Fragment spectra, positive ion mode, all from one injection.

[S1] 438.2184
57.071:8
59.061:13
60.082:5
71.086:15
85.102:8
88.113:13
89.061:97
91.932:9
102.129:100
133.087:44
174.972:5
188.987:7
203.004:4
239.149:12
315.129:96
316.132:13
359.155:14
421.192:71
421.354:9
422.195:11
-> Composition C21H38Cl2NO4+; not identified further. Likely class: Benzene and substituted derivatives. RT = 257 s.
Peak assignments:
- 57.071 C4H9+
- 71.086 C5H11+
- 85.102 C6H13+
- 174.972 C7H5Cl2O+
- 188.987 C8H7Cl2O+
- 359.155 C19H29Cl2O2+ loss of C2H9NO2
- 421.192 C21H35Cl2O4+ loss of NH3

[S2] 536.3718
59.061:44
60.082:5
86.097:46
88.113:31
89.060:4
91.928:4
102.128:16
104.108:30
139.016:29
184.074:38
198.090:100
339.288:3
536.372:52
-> LPC 19:1, C27H54NO7P, [M+H]+; lysophosphatidylcholine by its class-specific fragments. Double-bond position and branching are not determined. RT = 258 s.
Peak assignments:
- 60.082 C3H10N+
- 86.097 C5H12N+
- 88.113 C5H14N+
- 102.128 C6H16N+
- 104.108 C5H14NO+
- 139.016 C3H8O4P+
- 198.090 C6H17NO4P+
- 536.372 precursor

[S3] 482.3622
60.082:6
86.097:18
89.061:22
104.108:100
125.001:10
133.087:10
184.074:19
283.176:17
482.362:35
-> [M+H]+ of C24H52NO6P. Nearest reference: LPC O-16:0; the fit is partial. The spectrum gives chain length, not branching or attachment site. Compound class: ether lysophosphatidylcholine. RT = 262 s.
Peak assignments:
- 60.082 C3H10N+
- 86.097 C5H12N+
- 104.108 C5H14NO+
- 125.001 C2H6O4P+
- 482.362 precursor

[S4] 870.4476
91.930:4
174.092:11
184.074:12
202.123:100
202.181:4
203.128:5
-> Unassigned. RT = 265 s

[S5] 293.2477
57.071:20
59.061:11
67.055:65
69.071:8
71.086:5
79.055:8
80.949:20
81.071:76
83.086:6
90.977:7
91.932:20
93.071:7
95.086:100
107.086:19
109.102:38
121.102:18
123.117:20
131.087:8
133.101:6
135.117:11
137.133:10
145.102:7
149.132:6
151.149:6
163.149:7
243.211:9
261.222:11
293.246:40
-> Composition C19H33O2+; not identified further. Likely class: Fatty Acyls. RT = 268 s.
Peak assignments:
- 57.071 C4H9+
- 67.055 C5H7+
- 69.071 C5H9+
- 71.086 C5H11+
- 79.055 C6H7+
- 81.071 C6H9+
- 83.086 C6H11+
- 93.071 C7H9+
- 95.086 C7H11+
- 107.086 C8H11+
- 109.102 C8H13+
- 121.102 C9H13+
- 123.117 C9H15+
- 131.087 C10H11+
- 133.101 C10H13+
- 135.117 C10H15+
- 137.133 C10H17+
- 145.102 C11H13+
- 149.132 C11H17+
- 151.149 C11H19+
- 163.149 C12H19+
- 243.211 C18H27+ loss of CH6O2
- 261.222 C18H29O+ loss of CH4O
- 293.246 precursor

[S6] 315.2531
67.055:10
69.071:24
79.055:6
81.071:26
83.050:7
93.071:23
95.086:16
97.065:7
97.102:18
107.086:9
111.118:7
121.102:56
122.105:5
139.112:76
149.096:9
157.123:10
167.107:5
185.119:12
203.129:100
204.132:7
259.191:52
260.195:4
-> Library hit: Dibutyl sebacate; C18H34O4; [M+H]+; CCCCOC(=O)CCCCCCCCC(=O)OCCCC. (Lipids and lipid-like molecules / Fatty Acyls). RT = 269 s.
Peak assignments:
- 67.055 C5H7+
- 69.071 C5H9+
- 79.055 C6H7+
- 81.071 C6H9+
- 83.050 C5H7O+
- 93.071 C7H9+
- 95.086 C7H11+
- 97.065 C6H9O+
- 97.102 C7H13+
- 107.086 C8H11+
- 111.118 C8H15+
- 121.102 C9H13+
- 139.112 C9H15O+
- 149.096 C10H13O+
- 157.123 C9H17O2+ (*CCCCC(=O)OCCCC)
- 167.107 C10H15O2+
- 185.119 C10H17O3+
- 203.129 C10H19O4+
- 259.191 C14H27O4+ (*OC(=O)CCCCCCCCC(=O)OCCCC)

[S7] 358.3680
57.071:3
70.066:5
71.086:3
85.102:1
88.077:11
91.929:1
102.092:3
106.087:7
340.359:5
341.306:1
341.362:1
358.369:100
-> Composition C22H48NO2+; not identified further. RT = 290 s.
Peak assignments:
- 57.071 C4H9+
- 71.086 C5H11+
- 85.102 C6H13+
- 340.359 C22H46NO+ loss of H2O
- 358.369 precursor

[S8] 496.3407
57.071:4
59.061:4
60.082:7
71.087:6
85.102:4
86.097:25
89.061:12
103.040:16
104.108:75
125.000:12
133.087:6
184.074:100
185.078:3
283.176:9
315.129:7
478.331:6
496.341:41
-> [M+H]+ of LPC 16:0, C24H50NO7P (rule-based lipid annotation). Branching and the place of the chain on the backbone are not determined. RT = 291 s.
Peak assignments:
- 57.071 C4H9+
- 60.082 C3H10N+
- 71.087 C5H11+
- 86.097 C5H12N+
- 103.040 C4H7O3+
- 104.108 C5H14NO+
- 125.000 C2H6O4P+
- 478.331 C24H49NO6P+ loss of H2O
- 496.341 precursor

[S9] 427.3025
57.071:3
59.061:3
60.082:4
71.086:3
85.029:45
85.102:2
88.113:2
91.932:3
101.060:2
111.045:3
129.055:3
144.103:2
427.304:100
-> Likely formula C22H44O6 ([M+Na]+, ion C22H44NaO6+). Another ion of the same compound would help confirm this. RT = 292 s.
Peak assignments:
- 57.071 C4H9+
- 71.086 C5H11+
- 85.029 C4H5O2+
- 85.102 C6H13+
- 101.060 C5H9O2+
- 111.045 C6H7O2+
- 129.055 C6H9O3+
- 427.304 precursor

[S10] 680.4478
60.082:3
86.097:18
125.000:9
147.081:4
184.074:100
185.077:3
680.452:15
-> Composition C34H67NO10P+; not identified further. RT = 292 s.
Peak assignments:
- 86.097 C5H12N+
- 125.000 C2H6O4P+
- 147.081 C10H11O+
- 680.452 precursor

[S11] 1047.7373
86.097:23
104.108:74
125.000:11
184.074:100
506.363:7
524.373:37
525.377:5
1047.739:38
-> Composition C52H109N2O14P2+; not identified further. RT = 293 s.
Peak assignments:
- 86.097 C5H12N+
- 104.108 C5H14NO+
- 125.000 C2H6O4P+
- 506.363 C26H53NO6P+
- 1047.739 precursor

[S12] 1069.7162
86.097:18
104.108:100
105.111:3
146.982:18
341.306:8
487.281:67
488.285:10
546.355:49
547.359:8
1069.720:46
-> Composition C52H108N2NaO14P2+; not identified further. RT = 293 s.
Peak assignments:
- 86.097 C5H12N+
- 104.108 C5H14NO+
- 1069.720 precursor

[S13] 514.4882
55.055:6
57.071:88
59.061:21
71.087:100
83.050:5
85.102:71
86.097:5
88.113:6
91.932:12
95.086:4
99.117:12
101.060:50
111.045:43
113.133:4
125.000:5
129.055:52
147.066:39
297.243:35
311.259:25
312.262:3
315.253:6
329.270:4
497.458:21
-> Likely formula C31H60O4 ([M+NH4]+, ion C31H64NO4+). Likely class: Fatty Acyls. RT = 293 s.
Peak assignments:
- 55.055 C4H7+
- 57.071 C4H9+
- 71.087 C5H11+
- 83.050 C5H7O+
- 85.102 C6H13+
- 99.117 C7H15+
- 101.060 C5H9O2+
- 111.045 C6H7O2+
- 129.055 C6H9O3+
- 147.066 C6H11O4+
- 315.253 C18H35O4+
- 497.458 C31H61O4+ loss of NH3
Possible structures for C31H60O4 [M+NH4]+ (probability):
- 0.09 1-O-dodecyl 6-O-tridecyl hexanedioate, CCCCCCCCCCCCCOC(=O)CCCCC(=O)OCCCCCCCCCCCC
- 0.03 CC(C)CCCCCCCCCCOC(=O)CCCCC(=O)OCCCCCCCCCC(C)C (in silico)
- 0.88 something else

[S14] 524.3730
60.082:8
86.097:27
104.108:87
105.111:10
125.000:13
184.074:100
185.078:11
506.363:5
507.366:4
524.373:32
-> [M+H]+ of LPC 18:0, C26H54NO7P (rule-based lipid annotation). Branching and the place of the chain on the backbone are not determined. RT = 296 s.
Peak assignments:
- 60.082 C3H10N+
- 86.097 C5H12N+
- 104.108 C5H14NO+
- 125.000 C2H6O4P+
- 506.363 C26H53NO6P+ loss of H2O
- 524.373 precursor

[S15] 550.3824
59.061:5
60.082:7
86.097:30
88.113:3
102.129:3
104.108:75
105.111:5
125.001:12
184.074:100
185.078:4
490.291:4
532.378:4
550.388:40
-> Composition C28H57NO7P+; not identified further. Likely class: Glycerophospholipids. RT = 298 s.
Peak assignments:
- 60.082 C3H10N+
- 86.097 C5H12N+
- 104.108 C5H14NO+
- 125.001 C2H6O4P+
- 532.378 C28H55NO6P+ loss of H2O
- 550.388 precursor

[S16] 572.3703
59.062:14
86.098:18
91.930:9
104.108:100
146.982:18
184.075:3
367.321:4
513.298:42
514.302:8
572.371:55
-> Likely formula C28H56NO7P ([M+Na]+, ion C28H56NNaO7P+). RT = 301 s.
Peak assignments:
- 86.098 C5H12N+
- 104.108 C5H14NO+
- 146.982 C2H5NaO4P+
- 513.298 C25H47NaO7P+ loss of C3H9N
- 572.371 precursor

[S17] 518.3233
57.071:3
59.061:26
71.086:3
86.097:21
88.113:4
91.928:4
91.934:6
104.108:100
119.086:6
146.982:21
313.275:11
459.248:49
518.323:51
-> [M+Na]+ of LPC 16:0, C24H50NO7P; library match, given at the level the spectrum supports. Class: lysophosphatidylcholine. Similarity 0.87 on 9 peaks. RT = 302 s.
Peak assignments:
- 57.071 C4H9+
- 71.086 C5H11+
- 86.097 C5H12N+
- 104.108 C5H14NO+
- 146.982 C2H5NaO4P+
- 313.275 C19H37O3+
- 459.248 C21H41NaO7P+ loss of C3H9N
- 518.323 precursor

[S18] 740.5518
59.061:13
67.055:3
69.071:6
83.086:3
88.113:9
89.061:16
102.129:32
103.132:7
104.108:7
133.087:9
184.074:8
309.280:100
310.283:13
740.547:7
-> Composition C38H78NO12+; not identified further. Likely class: Fatty Acyls. RT = 305 s.
Peak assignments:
- 69.071 C5H9+
- 89.061 C4H9O2+
- 133.087 C6H13O3+
- 309.280 C20H37O2+

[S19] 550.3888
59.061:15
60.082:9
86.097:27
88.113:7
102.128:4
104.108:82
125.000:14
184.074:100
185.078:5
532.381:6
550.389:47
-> Fragments are those of a lysophosphatidylcholine. Mass fits LPC 20:1, C28H56NO7P, as [M+H]+. Double-bond position and branching are not determined. RT = 307 s.
Peak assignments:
- 60.082 C3H10N+
- 86.097 C5H12N+
- 88.113 C5H14N+
- 102.128 C6H16N+
- 104.108 C5H14NO+
- 125.000 C2H6O4P+
- 532.381 C28H55NO6P+ loss of H2O
- 550.389 precursor

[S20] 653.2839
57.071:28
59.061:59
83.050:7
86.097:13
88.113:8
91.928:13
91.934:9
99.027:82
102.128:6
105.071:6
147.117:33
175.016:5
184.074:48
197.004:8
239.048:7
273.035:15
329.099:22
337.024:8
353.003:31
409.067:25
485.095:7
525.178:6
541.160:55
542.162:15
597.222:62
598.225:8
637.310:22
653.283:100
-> Formula only (level 4): ion C36H40F3N2O6+; adduct uncertain. RT = 310 s.
Peak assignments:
- 57.071 C4H9+
- 59.061 C2H7N2+
- 83.050 C5H7O+
- 86.097 C5H12N+
- 88.113 C5H14N+
- 99.027 C2H5F2O2+
- 102.128 C6H16N+
- 147.117 C11H15+
- 541.160 C28H24F3N2O6+
- 597.222 C32H32F3N2O6+ loss of C4H8
- 653.283 precursor

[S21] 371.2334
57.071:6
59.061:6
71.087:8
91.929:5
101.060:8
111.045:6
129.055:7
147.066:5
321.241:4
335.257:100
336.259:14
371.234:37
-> Likely formula C19H37ClO3 ([M+Na]+, ion C19H37ClNaO3+). RT = 312 s.
Peak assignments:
- 57.071 C4H9+
- 71.087 C5H11+
- 101.060 C5H9O2+
- 335.257 C19H36NaO3+ loss of HCl
- 371.234 precursor
Possible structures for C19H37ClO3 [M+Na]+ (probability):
- 0.11 methyl 9-chloro-10-hydroxyoctadecanoate, CCCCCCCCC(O)C(Cl)CCCCCCCC(=O)OC
- 0.09 methyl 10-chloro-9-hydroxyoctadecanoate, CCCCCCCCC(Cl)C(O)CCCCCCCC(=O)OC
- 0.08 (3-chloro-2-hydroxypropyl) hexadecanoate, CCCCCCCCCCCCCCCC(=O)OCC(O)CCl
- 0.06 methyl 11-chloro-12-hydroxyoctadecanoate, CCCCCCC(O)C(Cl)CCCCCCCCCC(=O)OC
- 0.05 methyl 12-chloro-11-hydroxyoctadecanoate, CCCCCCC(Cl)C(O)CCCCCCCCCC(=O)OC
- 0.61 something else

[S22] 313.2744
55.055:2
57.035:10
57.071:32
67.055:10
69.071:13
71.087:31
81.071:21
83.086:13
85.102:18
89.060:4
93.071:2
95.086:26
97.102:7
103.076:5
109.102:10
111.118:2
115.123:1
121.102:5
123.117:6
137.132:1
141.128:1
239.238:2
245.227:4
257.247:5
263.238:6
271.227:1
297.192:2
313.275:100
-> Composition C19H37O3+; not identified further. Likely class: Glycerolipids. RT = 314 s.
Peak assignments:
- 55.055 C4H7+
- 57.035 C3H5O+
- 57.071 C4H9+
- 67.055 C5H7+
- 69.071 C5H9+
- 71.087 C5H11+
- 81.071 C6H9+
- 83.086 C6H11+
- 85.102 C6H13+
- 93.071 C7H9+
- 95.086 C7H11+
- 97.102 C7H13+
- 103.076 C5H11O2+
- 109.102 C8H13+
- 111.118 C8H15+
- 121.102 C9H13+
- 123.117 C9H15+
- 141.128 C9H17O+
- 239.238 C16H31O+ loss of C3H6O2
- 245.227 C18H29+ loss of CH8O3
- 263.238 C18H31O+ loss of CH6O2
- 313.275 precursor

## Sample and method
MS platform: Q-Exactive
Preparation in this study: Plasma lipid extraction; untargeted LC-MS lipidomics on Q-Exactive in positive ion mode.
Run type: pooled QC
Project: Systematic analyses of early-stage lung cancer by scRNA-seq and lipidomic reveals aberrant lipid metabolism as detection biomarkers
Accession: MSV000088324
